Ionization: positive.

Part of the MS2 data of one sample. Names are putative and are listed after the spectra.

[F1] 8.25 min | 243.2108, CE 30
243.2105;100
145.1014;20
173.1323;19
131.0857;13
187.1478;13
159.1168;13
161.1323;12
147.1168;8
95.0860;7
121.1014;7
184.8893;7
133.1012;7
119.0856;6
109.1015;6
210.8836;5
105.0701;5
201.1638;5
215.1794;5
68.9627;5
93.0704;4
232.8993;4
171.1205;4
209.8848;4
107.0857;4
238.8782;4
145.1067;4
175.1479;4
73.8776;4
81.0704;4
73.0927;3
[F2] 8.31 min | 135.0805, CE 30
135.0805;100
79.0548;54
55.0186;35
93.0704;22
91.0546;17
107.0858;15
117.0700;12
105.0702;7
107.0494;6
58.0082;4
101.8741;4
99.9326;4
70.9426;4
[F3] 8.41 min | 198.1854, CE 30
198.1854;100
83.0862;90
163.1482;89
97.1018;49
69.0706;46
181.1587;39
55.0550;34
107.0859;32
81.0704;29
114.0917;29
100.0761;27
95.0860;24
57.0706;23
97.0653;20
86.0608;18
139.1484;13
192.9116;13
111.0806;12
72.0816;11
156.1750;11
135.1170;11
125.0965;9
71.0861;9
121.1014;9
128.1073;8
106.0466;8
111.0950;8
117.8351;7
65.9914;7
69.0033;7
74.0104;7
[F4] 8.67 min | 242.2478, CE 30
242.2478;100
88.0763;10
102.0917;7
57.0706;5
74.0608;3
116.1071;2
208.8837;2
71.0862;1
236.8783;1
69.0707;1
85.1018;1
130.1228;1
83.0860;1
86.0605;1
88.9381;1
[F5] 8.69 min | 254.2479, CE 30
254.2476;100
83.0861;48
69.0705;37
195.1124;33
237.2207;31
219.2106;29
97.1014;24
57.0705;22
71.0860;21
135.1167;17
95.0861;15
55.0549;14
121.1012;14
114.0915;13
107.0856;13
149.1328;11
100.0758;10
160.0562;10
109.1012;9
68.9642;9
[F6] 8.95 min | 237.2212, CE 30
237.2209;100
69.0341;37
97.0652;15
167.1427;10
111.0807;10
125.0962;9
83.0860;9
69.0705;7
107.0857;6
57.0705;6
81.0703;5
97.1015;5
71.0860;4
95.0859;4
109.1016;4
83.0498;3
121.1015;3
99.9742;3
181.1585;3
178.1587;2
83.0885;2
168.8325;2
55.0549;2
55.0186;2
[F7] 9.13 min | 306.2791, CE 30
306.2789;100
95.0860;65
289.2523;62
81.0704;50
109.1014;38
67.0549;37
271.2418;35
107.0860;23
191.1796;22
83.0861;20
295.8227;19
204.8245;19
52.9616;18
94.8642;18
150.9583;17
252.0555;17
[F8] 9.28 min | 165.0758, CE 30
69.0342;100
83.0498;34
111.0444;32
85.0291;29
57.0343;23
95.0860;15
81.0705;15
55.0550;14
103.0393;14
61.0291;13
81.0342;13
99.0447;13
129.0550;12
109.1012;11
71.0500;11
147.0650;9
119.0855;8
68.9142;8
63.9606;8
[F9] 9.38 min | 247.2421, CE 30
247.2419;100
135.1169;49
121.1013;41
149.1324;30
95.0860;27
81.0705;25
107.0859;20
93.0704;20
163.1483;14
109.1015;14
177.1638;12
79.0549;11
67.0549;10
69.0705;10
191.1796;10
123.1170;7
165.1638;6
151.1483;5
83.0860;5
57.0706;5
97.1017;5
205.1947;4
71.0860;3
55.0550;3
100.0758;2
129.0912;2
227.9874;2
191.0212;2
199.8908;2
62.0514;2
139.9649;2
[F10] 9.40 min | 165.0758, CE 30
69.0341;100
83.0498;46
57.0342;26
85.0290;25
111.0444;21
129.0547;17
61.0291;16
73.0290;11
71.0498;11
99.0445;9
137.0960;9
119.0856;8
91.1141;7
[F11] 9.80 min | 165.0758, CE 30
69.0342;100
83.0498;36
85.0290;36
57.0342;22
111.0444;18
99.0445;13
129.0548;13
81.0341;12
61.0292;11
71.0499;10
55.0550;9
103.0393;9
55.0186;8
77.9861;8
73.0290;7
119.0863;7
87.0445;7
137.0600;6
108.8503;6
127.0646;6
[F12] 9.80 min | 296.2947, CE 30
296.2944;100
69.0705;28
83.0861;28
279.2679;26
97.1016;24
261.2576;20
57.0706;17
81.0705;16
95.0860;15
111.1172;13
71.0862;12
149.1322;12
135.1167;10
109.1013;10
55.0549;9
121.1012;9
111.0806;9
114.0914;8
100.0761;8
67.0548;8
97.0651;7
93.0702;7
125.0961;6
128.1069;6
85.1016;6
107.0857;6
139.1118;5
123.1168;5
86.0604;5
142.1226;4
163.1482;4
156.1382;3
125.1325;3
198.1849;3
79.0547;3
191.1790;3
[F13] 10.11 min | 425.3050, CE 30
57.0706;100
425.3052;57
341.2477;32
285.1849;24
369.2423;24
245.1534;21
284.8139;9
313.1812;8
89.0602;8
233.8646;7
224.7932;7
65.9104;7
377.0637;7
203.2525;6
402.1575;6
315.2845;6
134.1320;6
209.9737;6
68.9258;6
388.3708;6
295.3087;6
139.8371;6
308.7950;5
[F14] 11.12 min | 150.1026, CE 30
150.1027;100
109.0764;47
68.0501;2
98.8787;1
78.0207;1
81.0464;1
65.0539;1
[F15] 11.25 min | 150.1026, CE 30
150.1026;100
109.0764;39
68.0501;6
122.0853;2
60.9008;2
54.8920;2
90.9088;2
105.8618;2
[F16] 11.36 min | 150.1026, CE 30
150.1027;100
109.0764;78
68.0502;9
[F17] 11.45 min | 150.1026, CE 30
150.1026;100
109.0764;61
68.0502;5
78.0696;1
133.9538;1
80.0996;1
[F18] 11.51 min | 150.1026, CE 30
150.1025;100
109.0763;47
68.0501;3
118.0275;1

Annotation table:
F1 (243.2108): The ion is C18H27+. May be an in-source fragment.
Peaks: 81.0704 C6H9+; 93.0704 C7H9+; 95.0860 C7H11+; 105.0701 C8H9+; 107.0857 C8H11+; 109.1015 C8H13+; 119.0856 C9H11+; 121.1014 C9H13+; 131.0857 C10H11+; 133.1012 C10H13+; 145.1014 C11H13+ (C7H14 lost); 147.1168 C11H15+ (C7H12 lost); 159.1168 C12H15+ (C6H12 lost); 161.1323 C12H17+ (C6H10 lost); 173.1323 C13H17+ (C5H10 lost); 175.1479 C13H19+ (C5H8 lost); 187.1478 C14H19+ (C4H8 lost); 201.1638 C15H21+ (C3H6 lost); 215.1794 C16H23+ (C2H4 lost); 243.2105 precursor
F2 (135.0805): The ion is C9H11O+. May be an in-source fragment.
Peaks: 55.0186 C3H3O+ (C6H8 lost); 79.0548 C6H7+ (C3H4O lost); 91.0546 C7H7+ (C2H4O lost); 93.0704 C7H9+ (C2H2O lost); 105.0702 C8H9+ (CH2O lost); 107.0494 C7H7O+ (C2H4 lost); 107.0858 C8H11+ (CO lost); 117.0700 C9H9+ (H2O lost); 135.0805 precursor
F3 (198.1854): The ion is C12H24NO+.
Peaks: 55.0550 C4H7+; 57.0706 C4H9+; 69.0706 C5H9+; 71.0861 C5H11+; 72.0816 C4H10N+; 81.0704 C6H9+; 83.0862 C6H11+; 86.0608 C4H8NO+; 95.0860 C7H11+; 97.0653 C6H9O+; 97.1018 C7H13+; 100.0761 C5H10NO+ (C7H14 lost); 107.0859 C8H11+ (C4H13NO lost); 111.0806 C7H11O+ (C5H13N lost); 114.0917 C6H12NO+ (C6H12 lost); 121.1014 C9H13+ (C3H11NO lost); 125.0965 C8H13O+ (C4H11N lost); 128.1073 C7H14NO+ (C5H10 lost); 135.1170 C10H15+ (C2H9NO lost); 139.1484 C10H19+ (C2H5NO lost); 156.1750 C10H22N+ (C2H2O lost); 163.1482 C12H19+ (H2O + NH3 lost); 181.1587 C12H21O+ (NH3 lost); 198.1854 precursor
F4 (242.2478): C15H32NO+; most likely C15H31NO as [M+H]+. No structure assigned.
Peaks: 57.0706 C4H9+; 69.0707 C5H9+; 71.0862 C5H11+; 74.0608 C3H8NO+; 83.0860 C6H11+; 85.1018 C6H13+; 86.0605 C4H8NO+; 88.0763 C4H10NO+; 102.0917 C5H12NO+; 116.1071 C6H14NO+; 130.1228 C7H16NO+; 242.2478 precursor
Candidates for C15H31NO [M+H]+, with the chance of each: Pentadecanamide, CCCCCCCCCCCCCCC(N)=O, p=44%; none of these, p=56%
F5 (254.2479): The ion is C16H32NO+.
Peaks: 55.0549 C4H7+; 57.0705 C4H9+; 69.0705 C5H9+; 71.0860 C5H11+; 83.0861 C6H11+; 95.0861 C7H11+; 97.1014 C7H13+; 100.0758 C5H10NO+; 107.0856 C8H11+; 109.1012 C8H13+; 114.0915 C6H12NO+; 121.1012 C9H13+; 135.1167 C10H15+; 219.2106 C16H27+ (H2O + NH3 lost); 254.2476 precursor
F6 (237.2212): The ion is C16H29O+.
Peaks: 55.0186 C3H3O+; 55.0549 C4H7+; 57.0705 C4H9+; 69.0341 C4H5O+; 69.0705 C5H9+; 71.0860 C5H11+; 81.0703 C6H9+; 83.0498 C5H7O+; 83.0860 C6H11+; 95.0859 C7H11+; 97.0652 C6H9O+; 97.1015 C7H13+; 107.0857 C8H11+; 109.1016 C8H13+; 111.0807 C7H11O+; 121.1015 C9H13+; 125.0962 C8H13O+; 167.1427 C11H19O+ (C5H10 lost); 181.1585 C12H21O+ (C4H8 lost); 237.2209 precursor
F7 (306.2791): The ion is C20H36NO+.
Peaks: 67.0549 C5H7+; 81.0704 C6H9+; 83.0861 C6H11+; 95.0860 C7H11+; 107.0860 C8H11+; 109.1014 C8H13+; 191.1796 C14H23+; 306.2789 precursor
F8 (165.0758): The ion is C6H13O5+.
Peaks: 55.0550 C4H7+; 57.0343 C3H5O+; 61.0291 C2H5O2+; 69.0342 C4H5O+ (C2H8O4 lost); 71.0500 C4H7O+ (C2H6O4 lost); 81.0342 C5H5O+ (CH8O4 lost); 83.0498 C5H7O+ (CH6O4 lost); 85.0291 C4H5O2+ (C2H8O3 lost); 99.0447 C5H7O2+ (CH6O3 lost); 103.0393 C4H7O3+ (C2H6O2 lost); 111.0444 C6H7O2+ (3 H2O lost); 129.0550 C6H9O3+ (2 H2O lost); 147.0650 C6H11O4+ (H2O lost)
Candidates, with the chance of each: Mannitol, OCC(O)C(O)C(O)C(O)CO as [M+H-H2O]+, p=30%; 1,5-anhydro-glucitol, OCC1OCC(O)C(O)C1O as [M+H]+, p=8%; 2-(hydroxymethyl)pentane-1,2,3,4,5-pentol, OCC(O)C(O)C(O)(CO)CO as [M+H-H2O]+, p=4%; OCC(O)C(O)C(O)CC(O)O as [M+H-H2O]+ (in silico), p=3%; none of these, p=55%
F9 (247.2421): The ion is C18H31+.
Peaks: 55.0550 C4H7+; 57.0706 C4H9+; 67.0549 C5H7+; 69.0705 C5H9+; 71.0860 C5H11+; 79.0549 C6H7+; 81.0705 C6H9+; 83.0860 C6H11+; 93.0704 C7H9+; 95.0860 C7H11+; 97.1017 C7H13+; 107.0859 C8H11+; 109.1015 C8H13+; 121.1013 C9H13+; 123.1170 C9H15+; 135.1169 C10H15+; 149.1324 C11H17+ (C7H14 lost); 151.1483 C11H19+ (C7H12 lost); 163.1483 C12H19+ (C6H12 lost); 165.1638 C12H21+ (C6H10 lost); 177.1638 C13H21+ (C5H10 lost); 191.1796 C14H23+ (C4H8 lost); 247.2419 precursor
F10 (165.0758): The ion is C6H13O5+. Class: Organooxygen compounds.
Peaks: 57.0342 C3H5O+; 61.0291 C2H5O2+; 69.0341 C4H5O+ (C2H8O4 lost); 71.0498 C4H7O+ (C2H6O4 lost); 73.0290 C3H5O2+ (C3H8O3 lost); 83.0498 C5H7O+ (CH6O4 lost); 85.0290 C4H5O2+ (C2H8O3 lost); 99.0445 C5H7O2+ (CH6O3 lost); 111.0444 C6H7O2+ (3 H2O lost); 129.0547 C6H9O3+ (2 H2O lost)
Candidates, with the chance of each: Mannitol, OCC(O)C(O)C(O)C(O)CO as [M+H-H2O]+, p=30%; 1,5-anhydro-glucitol, OCC1OCC(O)C(O)C1O as [M+H]+, p=8%; 2-(hydroxymethyl)pentane-1,2,3,4,5-pentol, OCC(O)C(O)C(O)(CO)CO as [M+H-H2O]+, p=4%; OCC(O)C(O)C(O)CC(O)O as [M+H-H2O]+ (in silico), p=3%; none of these, p=55%
F11 (165.0758): The ion is C6H13O5+.
Peaks: 55.0186 C3H3O+; 55.0550 C4H7+; 57.0342 C3H5O+; 61.0292 C2H5O2+; 69.0342 C4H5O+ (C2H8O4 lost); 71.0499 C4H7O+ (C2H6O4 lost); 73.0290 C3H5O2+ (C3H8O3 lost); 81.0341 C5H5O+ (CH8O4 lost); 83.0498 C5H7O+ (CH6O4 lost); 85.0290 C4H5O2+ (C2H8O3 lost); 87.0445 C4H7O2+ (C2H6O3 lost); 99.0445 C5H7O2+ (CH6O3 lost); 103.0393 C4H7O3+ (C2H6O2 lost); 111.0444 C6H7O2+ (3 H2O lost); 129.0548 C6H9O3+ (2 H2O lost)
Candidates, with the chance of each: Mannitol, OCC(O)C(O)C(O)C(O)CO as [M+H-H2O]+, p=30%; 1,5-anhydro-glucitol, OCC1OCC(O)C(O)C1O as [M+H]+, p=8%; 2-(hydroxymethyl)pentane-1,2,3,4,5-pentol, OCC(O)C(O)C(O)(CO)CO as [M+H-H2O]+, p=4%; OCC(O)C(O)C(O)CC(O)O as [M+H-H2O]+ (in silico), p=3%; none of these, p=55%
F12 (296.2947): The ion is C19H38NO+. Class: Fatty Acyls.
Peaks: 55.0549 C4H7+; 57.0706 C4H9+; 67.0548 C5H7+; 69.0705 C5H9+; 71.0862 C5H11+; 79.0547 C6H7+; 81.0705 C6H9+; 83.0861 C6H11+; 85.1016 C6H13+; 86.0604 C4H8NO+; 93.0702 C7H9+; 95.0860 C7H11+; 97.0651 C6H9O+; 97.1016 C7H13+; 100.0761 C5H10NO+; 107.0857 C8H11+; 109.1013 C8H13+; 111.0806 C7H11O+; 111.1172 C8H15+; 114.0914 C6H12NO+; 121.1012 C9H13+; 123.1168 C9H15+; 125.0961 C8H13O+; 125.1325 C9H17+; 128.1069 C7H14NO+; 135.1167 C10H15+; 139.1118 C9H15O+; 142.1226 C8H16NO+; 149.1322 C11H17+; 156.1382 C9H18NO+; 198.1849 C12H24NO+ (C7H14 lost); 261.2576 C19H33+ (H2O + NH3 lost); 296.2944 precursor
F13 (425.3050): The ion is C28H41O3+.
Peaks: 57.0706 C4H9+; 245.1534 C16H21O2+; 285.1849 C19H25O2+; 313.1812 C20H25O3+; 341.2477 C23H33O2+ (C5H8O lost); 425.3052 precursor
F14 (150.1026): The ion is C8H12N3+.
Peaks: 68.0501 C4H6N+ (C4H6N2 lost); 109.0764 C6H9N2+ (C2H3N lost); 150.1027 precursor
F15 (150.1026): The ion is C8H12N3+.
Peaks: 68.0501 C4H6N+ (C4H6N2 lost); 109.0764 C6H9N2+ (C2H3N lost); 150.1026 precursor
F16 (150.1026): The ion is C8H12N3+. Class: Azoles.
Peaks: 68.0502 C4H6N+ (C4H6N2 lost); 109.0764 C6H9N2+ (C2H3N lost); 150.1027 precursor
F17 (150.1026): The ion is C8H12N3+.
Peaks: 68.0502 C4H6N+ (C4H6N2 lost); 109.0764 C6H9N2+ (C2H3N lost); 150.1026 precursor
F18 (150.1026): The ion is C8H12N3+.
Peaks: 68.0501 C4H6N+ (C4H6N2 lost); 109.0763 C6H9N2+ (C2H3N lost); 150.1025 precursor
